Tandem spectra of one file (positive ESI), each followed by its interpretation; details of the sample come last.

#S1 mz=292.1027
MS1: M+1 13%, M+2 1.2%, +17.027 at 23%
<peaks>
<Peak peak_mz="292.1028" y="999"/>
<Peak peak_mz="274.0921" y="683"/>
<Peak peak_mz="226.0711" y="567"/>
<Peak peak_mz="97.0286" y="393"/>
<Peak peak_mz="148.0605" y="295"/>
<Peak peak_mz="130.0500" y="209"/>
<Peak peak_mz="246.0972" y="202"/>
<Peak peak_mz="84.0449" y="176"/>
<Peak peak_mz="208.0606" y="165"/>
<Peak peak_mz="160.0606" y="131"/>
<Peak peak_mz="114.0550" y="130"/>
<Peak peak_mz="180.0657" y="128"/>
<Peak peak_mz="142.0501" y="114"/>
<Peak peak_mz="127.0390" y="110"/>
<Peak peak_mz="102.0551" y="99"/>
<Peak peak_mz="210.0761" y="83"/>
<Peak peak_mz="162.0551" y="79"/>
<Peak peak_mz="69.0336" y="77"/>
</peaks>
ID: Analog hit: a known compound | O=CC(NC(CCC(=O)O)C(=O)O)C(O)C(O)C(O)CO | [M+H]+ | delta -18.0106 | -H2O. (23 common, 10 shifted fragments) That gives C11H18NO8+. The link is tentative. Eluted at 8.8 min. Collision energy 30.

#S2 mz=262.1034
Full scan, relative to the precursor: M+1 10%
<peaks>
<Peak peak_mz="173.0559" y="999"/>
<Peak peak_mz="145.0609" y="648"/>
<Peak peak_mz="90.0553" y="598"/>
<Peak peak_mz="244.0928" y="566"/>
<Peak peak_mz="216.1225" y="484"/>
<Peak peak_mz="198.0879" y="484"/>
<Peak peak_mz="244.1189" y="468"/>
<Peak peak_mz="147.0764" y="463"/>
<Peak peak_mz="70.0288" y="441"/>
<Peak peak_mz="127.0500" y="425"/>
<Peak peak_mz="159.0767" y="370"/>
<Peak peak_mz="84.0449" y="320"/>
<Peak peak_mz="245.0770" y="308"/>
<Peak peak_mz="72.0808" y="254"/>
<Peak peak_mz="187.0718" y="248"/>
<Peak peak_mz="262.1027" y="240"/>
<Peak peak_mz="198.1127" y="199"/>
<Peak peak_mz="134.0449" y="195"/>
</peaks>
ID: Ion C9H16N3O6+, likely [M+H]+ of C9H15N3O6; structure open. Estimated probability 0.99. Eluted at 8.8 min. Collision energy 30.

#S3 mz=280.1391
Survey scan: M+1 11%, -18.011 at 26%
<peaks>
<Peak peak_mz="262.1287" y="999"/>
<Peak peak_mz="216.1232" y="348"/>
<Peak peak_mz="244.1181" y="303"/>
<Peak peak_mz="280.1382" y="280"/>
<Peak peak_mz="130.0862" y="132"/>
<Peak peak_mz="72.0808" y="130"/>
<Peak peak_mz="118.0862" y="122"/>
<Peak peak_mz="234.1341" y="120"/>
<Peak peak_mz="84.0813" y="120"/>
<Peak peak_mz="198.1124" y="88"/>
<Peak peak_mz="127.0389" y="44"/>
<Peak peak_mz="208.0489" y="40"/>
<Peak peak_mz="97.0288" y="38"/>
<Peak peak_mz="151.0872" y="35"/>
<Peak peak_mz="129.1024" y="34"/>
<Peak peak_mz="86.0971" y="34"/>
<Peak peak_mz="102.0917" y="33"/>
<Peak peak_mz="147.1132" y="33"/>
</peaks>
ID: Level 3: related to the [M+H]+ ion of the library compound, CC(C)CC(NC(C=O)C(O)C(O)C(O)CO)C(=O)O, with -CH2 (-14.0157 Da). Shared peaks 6, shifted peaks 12. So [M+H]+ of C11H21NO7. The scaffold is a hypothesis. Eluted at 8.8 min. Collision energy 30.

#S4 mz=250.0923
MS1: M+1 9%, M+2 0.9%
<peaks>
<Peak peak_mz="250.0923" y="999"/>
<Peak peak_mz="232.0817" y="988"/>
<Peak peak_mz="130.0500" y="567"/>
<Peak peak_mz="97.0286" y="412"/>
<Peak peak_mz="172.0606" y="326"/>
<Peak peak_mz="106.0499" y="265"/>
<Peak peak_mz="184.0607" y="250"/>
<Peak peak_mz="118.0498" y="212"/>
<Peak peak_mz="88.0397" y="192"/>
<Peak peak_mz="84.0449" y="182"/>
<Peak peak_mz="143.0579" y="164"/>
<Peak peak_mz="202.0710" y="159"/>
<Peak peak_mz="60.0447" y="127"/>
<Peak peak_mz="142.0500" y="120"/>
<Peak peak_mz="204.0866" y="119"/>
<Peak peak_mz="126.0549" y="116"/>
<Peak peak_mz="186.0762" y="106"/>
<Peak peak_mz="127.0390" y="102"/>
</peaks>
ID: The ion is C9H16NO7+. Estimated probability 1.00. Eluted at 8.8 min. Collision energy 30.
Chance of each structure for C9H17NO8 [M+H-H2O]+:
  N-(1-Deoxy-1-fructosyl)serine, O=C(O)C(CO)NCC1(O)OC(CO)C(O)C1O 0.06
  O=C(O)C(CO)NCC(=O)C(O)C(O)C(O)CO 0.05
  O=C(O)C(CO)NCC1(O)OCC(O)C(O)C1O 0.05
  O=CC(NC(CO)C(=O)O)C(O)C(O)C(O)CO (in silico) 0.03
  not listed 0.81

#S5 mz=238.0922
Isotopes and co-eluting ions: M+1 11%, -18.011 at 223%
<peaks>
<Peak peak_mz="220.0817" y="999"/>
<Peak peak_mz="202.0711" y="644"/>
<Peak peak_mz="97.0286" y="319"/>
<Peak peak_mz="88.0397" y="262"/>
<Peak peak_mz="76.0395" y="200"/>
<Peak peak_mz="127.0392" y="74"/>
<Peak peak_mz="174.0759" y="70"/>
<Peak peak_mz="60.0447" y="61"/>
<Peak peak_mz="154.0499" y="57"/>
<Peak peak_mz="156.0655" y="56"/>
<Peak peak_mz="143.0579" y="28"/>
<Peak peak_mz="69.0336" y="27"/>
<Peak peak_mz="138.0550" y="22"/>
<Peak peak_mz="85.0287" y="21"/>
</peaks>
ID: Ion C8H16NO7+, likely [M+H]+ of C8H15NO7; structure open. Estimated probability 0.99. Eluted at 8.8 min. Collision energy 30.

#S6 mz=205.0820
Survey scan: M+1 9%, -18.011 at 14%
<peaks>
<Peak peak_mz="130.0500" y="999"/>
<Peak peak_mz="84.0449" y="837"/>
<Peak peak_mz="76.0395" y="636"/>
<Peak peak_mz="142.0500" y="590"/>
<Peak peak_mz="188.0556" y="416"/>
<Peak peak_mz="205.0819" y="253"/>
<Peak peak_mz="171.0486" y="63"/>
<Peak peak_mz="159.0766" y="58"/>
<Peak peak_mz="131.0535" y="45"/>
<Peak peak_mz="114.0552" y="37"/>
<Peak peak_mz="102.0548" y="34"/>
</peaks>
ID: [M+H]+, C7H12N2O5, OC(=O)C(N)CCC(=O)NCC(=O)O, Glutamylglycine [level 2]. Eluted at 8.8 min. Collision energy 30.

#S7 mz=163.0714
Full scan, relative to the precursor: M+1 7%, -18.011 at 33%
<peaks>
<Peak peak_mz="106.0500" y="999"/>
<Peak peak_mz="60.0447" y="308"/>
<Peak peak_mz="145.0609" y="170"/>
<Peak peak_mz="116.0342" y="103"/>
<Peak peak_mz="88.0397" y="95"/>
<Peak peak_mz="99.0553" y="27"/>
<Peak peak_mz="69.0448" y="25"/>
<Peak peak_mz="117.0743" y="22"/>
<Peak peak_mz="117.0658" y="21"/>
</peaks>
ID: The ion is C5H11N2O4+. Possibly formed in the source. Estimated probability 1.00. Eluted at 8.8 min. Collision energy 30.

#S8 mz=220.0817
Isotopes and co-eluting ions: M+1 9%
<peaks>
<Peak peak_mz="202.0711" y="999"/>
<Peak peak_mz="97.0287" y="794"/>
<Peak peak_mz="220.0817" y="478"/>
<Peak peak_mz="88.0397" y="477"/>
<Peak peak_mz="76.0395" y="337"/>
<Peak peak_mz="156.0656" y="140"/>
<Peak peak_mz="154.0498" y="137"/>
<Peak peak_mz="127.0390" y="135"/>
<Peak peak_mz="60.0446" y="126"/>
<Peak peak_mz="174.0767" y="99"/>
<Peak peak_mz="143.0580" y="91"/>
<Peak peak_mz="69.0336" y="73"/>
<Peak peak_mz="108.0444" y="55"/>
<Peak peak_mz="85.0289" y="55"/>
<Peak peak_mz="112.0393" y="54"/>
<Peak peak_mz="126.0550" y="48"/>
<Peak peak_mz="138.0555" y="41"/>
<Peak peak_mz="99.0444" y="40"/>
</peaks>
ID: The ion is C8H14NO6+. Estimated probability 1.00. Eluted at 8.8 min. Collision energy 30.

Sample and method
MS platform: Thermo Q Exactive HF hybrid Orbitrap
Run type: pooled QC
Sample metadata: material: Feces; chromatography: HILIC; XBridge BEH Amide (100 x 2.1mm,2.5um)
Dataset: Short-term alterations in dietary amino acids override host genetic susceptibility and reveal mechanisms of Salmonella Typhimurium small intestine colonization
